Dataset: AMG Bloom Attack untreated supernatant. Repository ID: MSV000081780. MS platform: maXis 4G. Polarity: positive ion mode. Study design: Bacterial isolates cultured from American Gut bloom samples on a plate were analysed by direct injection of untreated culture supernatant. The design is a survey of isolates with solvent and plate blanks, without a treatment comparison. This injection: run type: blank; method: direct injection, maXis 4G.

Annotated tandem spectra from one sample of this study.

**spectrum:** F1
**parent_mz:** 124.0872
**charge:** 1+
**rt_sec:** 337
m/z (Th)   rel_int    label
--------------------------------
124.087    100        precursor
83.061     7          C4H7N2+
84.046     3
120.978    3
80.050     3          C5H6N+
107.061    2          C6H7N2+
Assignment: Composition C6H10N3+; not identified further.

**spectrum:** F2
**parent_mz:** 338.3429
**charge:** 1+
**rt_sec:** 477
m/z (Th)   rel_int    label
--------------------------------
338.343    100        precursor
321.316    30         C22H41O+
303.304    16         C22H39+
97.102     16         C7H13+
83.085     13         C6H11+
81.070     9          C6H9+
114.092    8          C6H12NO+
111.117    8          C8H15+
128.109    8
322.320    7
Assignment: FA 22:1 amide, C22H43NO, [M+H]+ (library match).

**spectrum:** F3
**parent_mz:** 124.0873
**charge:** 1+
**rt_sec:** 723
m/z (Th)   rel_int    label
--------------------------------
124.087    100        precursor
83.061     7          C4H7N2+
84.047     1
108.044    1
110.077    1
105.071    1
107.055    1
Assignment: Composition C6H10N3+; not identified further.

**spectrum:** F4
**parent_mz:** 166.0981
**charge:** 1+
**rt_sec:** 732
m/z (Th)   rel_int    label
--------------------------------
124.087    100        C6H10N3+
166.099    60         precursor
143.995    17
125.083    12
81.047     8
84.045     7          C4H6NO+
107.066    5
102.970    5
108.055    5          C5H6N3+
107.930    5
Assignment: Likely formula C8H11N3O ([M+H]+, ion C8H12N3O+).
Structure candidates for C8H11N3O [M+H]+, most likely first: N-(2,4-diaminophenyl)acetamide, CC(=O)Nc1ccc(N)cc1N (0.06) | CC(=O)Nc1ccc(C)c(N)n1 (in silico) (0.05) | CC(=O)Nc1nc(N)ccc1C (in silico) (0.04) | CC(=O)Nc1cc(C)cc(N)n1 (in silico) (0.04) | not listed (0.81)
